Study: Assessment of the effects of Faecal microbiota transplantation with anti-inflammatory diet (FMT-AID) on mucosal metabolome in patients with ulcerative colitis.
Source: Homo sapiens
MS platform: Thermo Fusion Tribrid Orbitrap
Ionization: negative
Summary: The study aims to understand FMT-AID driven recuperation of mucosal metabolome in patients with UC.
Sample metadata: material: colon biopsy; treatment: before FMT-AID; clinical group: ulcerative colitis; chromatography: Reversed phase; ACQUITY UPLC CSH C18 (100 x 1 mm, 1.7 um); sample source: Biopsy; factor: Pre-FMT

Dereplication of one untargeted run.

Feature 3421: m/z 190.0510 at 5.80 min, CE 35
{"data": [[84.0449, 5], [100.9329, 12], [132.0444, 4, "C8H6NO-"], [142.0501, 12], [144.0446, 5, "C9H6NO-"], [146.0239, 25], [147.0316, 100, "C8H5NO2-•"], [148.0429, 17], [159.0318, 7], [160.0395, 28, "C9H6NO2-"], [172.0393, 6, "C10H6NO2-"], [190.0498, 42, "C10H8NO3- (precursor)"]]}
The ion is C10H8NO3-. Estimated probability 1.00.

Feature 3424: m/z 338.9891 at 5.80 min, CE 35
{"data": [[78.9585, 39, "O3P-"], [96.9690, 100, "H2O4P-"], [158.9244, 7], [176.9350, 6], [241.0105, 15, "C6H10O8P-"], [338.9872, 13, "C6H13O12P2- (precursor)"]]}
Ion C6H13O12P2-, likely [M-H]- of C6H14O12P2; structure open. Likely class: Organooxygen compounds. Estimated probability 0.99.
Chance of each structure for C6H14O12P2 [M-H]-: Fosfructose, O=P(O)(O)OCC1OC(O)(COP(=O)(O)O)C(O)C1O: 30% | 1,6-di-O-phosphono-fructose, O=C(COP(=O)(O)O)C(O)C(O)C(O)COP(=O)(O)O: 14% | Fructose 2,6-bisphosphate, O=P(O)(O)OCC1OC(CO)(OP(=O)(O)O)C(O)C1O: 13% | something else: 43%

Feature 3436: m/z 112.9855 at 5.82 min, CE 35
{"data": [[58.9122, 21], [68.9952, 100, "CF3-"], [83.0399, 21], [84.9900, 50, "CF3O-"], [112.9846, 51, "C2F3O2- (precursor)"]]}
The ion is C2F3O2-. Likely class: Carboxylic acids and derivatives. Estimated probability 0.92.

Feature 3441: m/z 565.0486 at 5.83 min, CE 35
{"data": [[78.9585, 49, "O3P-"], [96.9690, 30, "H2O4P-"], [111.0193, 6, "C4H3N2O2-"], [150.9794, 4, "C3H4O5P-"], [158.9245, 11], [211.0002, 11, "C5H8O7P-"], [241.0108, 13, "C6H10O8P-"], [272.9560, 10], [280.0218, 5, "C8H11NO8P-"], [320.9765, 6, "C6H11O11P2-"], [323.0270, 100, "C9H12N2O9P-"], [384.9823, 9, "C9H11N2O11P2-"], [565.0452, 66, "C15H23N2O17P2- (precursor)"]]}
Level 2: Uridine diphosphate glucose | C15H24N2O17P2 | [M-H]- | O=c1nc(O)ccn1C1OC(COP(=O)(O)OP(=O)(O)OC2OC(CO)C(O)C(O)C2O)C(O)C1O A positional isomer or stereoisomer could give the same spectrum. Class: Pyrimidine nucleotides.

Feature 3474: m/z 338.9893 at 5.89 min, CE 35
{"data": [[78.9585, 39, "O3P-"], [96.9690, 100, "H2O4P-"], [158.9246, 6], [176.9348, 7], [241.0106, 15, "C6H10O8P-"], [338.9869, 15, "C6H13O12P2- (precursor)"]]}
Ion C6H13O12P2-, likely [M-H]- of C6H14O12P2; structure open. Estimated probability 0.99.
Chance of each structure for C6H14O12P2 [M-H]-: Fosfructose, O=P(O)(O)OCC1OC(O)(COP(=O)(O)O)C(O)C1O: 30% | 1,6-di-O-phosphono-fructose, O=C(COP(=O)(O)O)C(O)C(O)C(O)COP(=O)(O)O: 14% | Fructose 2,6-bisphosphate, O=P(O)(O)OCC1OC(CO)(OP(=O)(O)O)C(O)C1O: 13% | something else: 43%

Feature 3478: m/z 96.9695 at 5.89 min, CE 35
{"data": [[78.9585, 100, "O3P-"], [79.9567, 90]]}
The ion is H2O4P-. May be an in-source fragment. Estimated probability 0.96.

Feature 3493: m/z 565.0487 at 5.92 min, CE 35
{"data": [[78.9585, 48, "O3P-"], [96.9690, 29, "H2O4P-"], [111.0193, 6, "C4H3N2O2-"], [138.9793, 4, "C2H4O5P-"], [158.9245, 13], [211.0001, 10, "C5H8O7P-"], [241.0106, 16, "C6H10O8P-"], [272.9557, 9], [280.0211, 7, "C8H11NO8P-"], [320.9766, 6, "C6H11O11P2-"], [323.0269, 100, "C9H12N2O9P-"], [384.9822, 9, "C9H11N2O11P2-"], [565.0451, 67, "C15H23N2O17P2- (precursor)"]]}
Neutral formula C15H24N2O17P2 ([M-H]-); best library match Uridine diphosphate glucose, SMILES O=c1nc(O)ccn1C1OC(COP(=O)(O)OP(=O)(O)OC2OC(CO)C(O)C(O)C2O)C(O)C1O. No standard was run, so an isomer is possible.

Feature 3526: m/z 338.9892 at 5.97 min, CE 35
{"data": [[78.9585, 49, "O3P-"], [96.9690, 100, "H2O4P-"], [158.9244, 7], [176.9349, 6], [241.0107, 16, "C6H10O8P-"], [338.9873, 15, "C6H13O12P2- (precursor)"]]}
Ion C6H13O12P2-, likely [M-H]- of C6H14O12P2; structure open. Estimated probability 0.99.
Chance of each structure for C6H14O12P2 [M-H]-: Fosfructose, O=P(O)(O)OCC1OC(O)(COP(=O)(O)O)C(O)C1O: 30% | 1,6-di-O-phosphono-fructose, O=C(COP(=O)(O)O)C(O)C(O)C(O)COP(=O)(O)O: 14% | Fructose 2,6-bisphosphate, O=P(O)(O)OCC1OC(CO)(OP(=O)(O)O)C(O)C1O: 13% | something else: 43%

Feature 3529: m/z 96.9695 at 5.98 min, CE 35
{"data": [[78.9585, 100, "O3P-"], [79.9568, 90]]}
The ion is H2O4P-. May be an in-source fragment. Estimated probability 0.97.

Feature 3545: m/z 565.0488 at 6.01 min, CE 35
{"data": [[78.9585, 47, "O3P-"], [96.9690, 28, "H2O4P-"], [111.0193, 6, "C4H3N2O2-"], [158.9245, 11], [211.0003, 10, "C5H8O7P-"], [241.0107, 12, "C6H10O8P-"], [272.9558, 9], [280.0216, 5, "C8H11NO8P-"], [320.9767, 6, "C6H11O11P2-"], [323.0270, 100, "C9H12N2O9P-"], [384.9825, 8, "C9H11N2O11P2-"], [565.0453, 65, "C15H23N2O17P2- (precursor)"]]}
[M-H]- of Uridine diphosphate glucose (C15H24N2O17P2); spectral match. O=c1nc(O)ccn1C1OC(COP(=O)(O)OP(=O)(O)OC2OC(CO)C(O)C(O)C2O)C(O)C1O Regioisomers cannot be ruled out by MS2.

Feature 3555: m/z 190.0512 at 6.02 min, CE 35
{"data": [[99.9252, 4], [100.9330, 12], [101.9514, 4], [144.0446, 12, "C9H6NO-"], [146.0238, 26], [146.0600, 5, "C9H8NO-"], [147.0317, 100, "C8H5NO2-•"], [159.0316, 10, "C9H5NO2-•"], [160.0395, 27, "C9H6NO2-"], [172.0394, 7, "C10H6NO2-"], [190.0499, 46, "C10H8NO3- (precursor)"]]}
The ion is C10H8NO3-. Estimated probability 1.00.

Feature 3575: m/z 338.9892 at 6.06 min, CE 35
{"data": [[78.9585, 43, "O3P-"], [96.9690, 100, "H2O4P-"], [158.9244, 5], [176.9347, 5], [241.0109, 13, "C6H10O8P-"], [338.9869, 12, "C6H13O12P2- (precursor)"]]}
Ion C6H13O12P2-, likely [M-H]- of C6H14O12P2; structure open. Likely class: Organooxygen compounds. Estimated probability 0.99.
Chance of each structure for C6H14O12P2 [M-H]-: Fosfructose, O=P(O)(O)OCC1OC(O)(COP(=O)(O)O)C(O)C1O: 30% | 1,6-di-O-phosphono-fructose, O=C(COP(=O)(O)O)C(O)C(O)C(O)COP(=O)(O)O: 14% | Fructose 2,6-bisphosphate, O=P(O)(O)OCC1OC(CO)(OP(=O)(O)O)C(O)C1O: 13% | something else: 43%

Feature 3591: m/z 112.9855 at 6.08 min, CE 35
{"data": [[68.9952, 100, "CF3-"], [74.9769, 9], [84.9900, 28, "CF3O-"], [90.9350, 9], [112.9848, 20, "C2F3O2- (precursor)"]]}
The ion is C2F3O2-. Likely class: Carboxylic acids and derivatives. Estimated probability 0.92.

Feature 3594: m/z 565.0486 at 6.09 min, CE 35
{"data": [[78.9585, 46, "O3P-"], [96.9690, 29, "H2O4P-"], [111.0193, 6, "C4H3N2O2-"], [158.9244, 11], [211.0002, 9, "C5H8O7P-"], [241.0108, 13, "C6H10O8P-"], [272.9558, 10], [280.0216, 5, "C8H11NO8P-"], [320.9769, 6, "C6H11O11P2-"], [323.0270, 100, "C9H12N2O9P-"], [384.9826, 9, "C9H11N2O11P2-"], [565.0451, 65, "C15H23N2O17P2- (precursor)"]]}
C15H24N2O17P2, seen as [M-H]-. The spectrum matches Uridine diphosphate glucose, O=c1nc(O)ccn1C1OC(COP(=O)(O)OP(=O)(O)OC2OC(CO)C(O)C(O)C2O)C(O)C1O (MSI level 2). A positional isomer or stereoisomer could give the same spectrum. (Pyrimidine nucleotides)

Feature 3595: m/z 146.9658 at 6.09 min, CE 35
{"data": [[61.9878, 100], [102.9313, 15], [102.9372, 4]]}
Not annotated.

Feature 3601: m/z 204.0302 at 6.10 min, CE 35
{"data": [[127.8694, 11], [132.0447, 10, "C8H6NO-"], [133.0288, 7, "C8H5O2-"], [159.0316, 18, "C9H5NO2-•"], [160.0395, 100, "C9H6NO2-"]]}
Ion C10H6NO4-, likely [M-H]- of C10H7NO4; structure open. Estimated probability 0.99.

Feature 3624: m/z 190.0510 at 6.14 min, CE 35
{"data": [[99.9250, 8], [100.9330, 38], [101.9512, 11], [132.0445, 4, "C8H6NO-"], [143.8644, 5], [143.9317, 5], [144.0446, 4, "C9H6NO-"], [146.0239, 27], [147.0317, 100, "C8H5NO2-•"], [159.0317, 8], [160.0396, 33, "C9H6NO2-"], [172.0392, 6, "C10H6NO2-"], [190.0499, 46, "C10H8NO3- (precursor)"]]}
The ion is C10H8NO3-. Estimated probability 1.00.

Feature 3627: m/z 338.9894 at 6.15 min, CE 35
{"data": [[78.9585, 41, "O3P-"], [96.9690, 100, "H2O4P-"], [158.9245, 7], [176.9348, 5], [241.0106, 13, "C6H10O8P-"], [338.9873, 13, "C6H13O12P2- (precursor)"]]}
Ion C6H13O12P2-, likely [M-H]- of C6H14O12P2; structure open. Likely class: Organooxygen compounds. Estimated probability 0.99.
Chance of each structure for C6H14O12P2 [M-H]-: Fosfructose, O=P(O)(O)OCC1OC(O)(COP(=O)(O)O)C(O)C1O: 30% | 1,6-di-O-phosphono-fructose, O=C(COP(=O)(O)O)C(O)C(O)C(O)COP(=O)(O)O: 14% | Fructose 2,6-bisphosphate, O=P(O)(O)OCC1OC(CO)(OP(=O)(O)O)C(O)C1O: 13% | something else: 43%

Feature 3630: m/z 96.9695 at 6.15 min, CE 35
{"data": [[78.9585, 100, "O3P-"], [79.9568, 90]]}
The ion is H2O4P-. May be an in-source fragment. Estimated probability 0.97.

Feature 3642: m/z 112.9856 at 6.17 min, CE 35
{"data": [[68.9952, 100, "CF3-"], [84.9899, 26, "CF3O-"], [94.8703, 9], [112.9849, 21, "C2F3O2- (precursor)"]]}
The ion is C2F3O2-. Likely class: Carboxylic acids and derivatives. Estimated probability 1.00.

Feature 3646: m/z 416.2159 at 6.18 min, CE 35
{"data": [[131.0818, 96, "C5H11N2O2-"], [152.0704, 9, "C8H10NO2-"], [174.0875, 22, "C6H12N3O3-"], [182.0811, 5, "C9H12NO3-"], [200.1758, 15, "C10H22N3O-"], [211.1075, 4, "C10H15N2O3-"], [244.1652, 11, "C11H22N3O3-"], [257.1968, 31, "C12H25N4O2-"], [299.2077, 6, "C14H27N4O3-"], [343.1734, 4], [343.1971, 94, "C15H27N4O5-"], [355.1969, 16, "C16H27N4O5-"], [373.2076, 100, "C16H29N4O6-"], [386.2031, 23, "C16H28N5O6-"], [399.1869, 10, "C17H27N4O7-"], [416.2132, 96, "C17H30N5O7- (precursor)"]]}
Ion C17H30N5O7-, likely [M-H]- of C17H31N5O7; structure open. Likely class: Polypeptides. Estimated probability 0.98.

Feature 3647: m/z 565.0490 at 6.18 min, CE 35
{"data": [[78.9585, 48, "O3P-"], [96.9690, 30, "H2O4P-"], [111.0193, 7, "C4H3N2O2-"], [158.9245, 14], [211.0002, 10, "C5H8O7P-"], [241.0108, 12, "C6H10O8P-"], [272.9560, 10], [280.0214, 5, "C8H11NO8P-"], [320.9767, 6, "C6H11O11P2-"], [323.0270, 100, "C9H12N2O9P-"], [384.9827, 9, "C9H11N2O11P2-"], [565.0452, 66, "C15H23N2O17P2- (precursor)"]]}
Putatively Uridine diphosphate glucose (C15H24N2O17P2, [M-H]-): O=c1nc(O)ccn1C1OC(COP(=O)(O)OP(=O)(O)OC2OC(CO)C(O)C(O)C2O)C(O)C1O Isomers are not excluded. Compound class: Pyrimidine nucleotides.
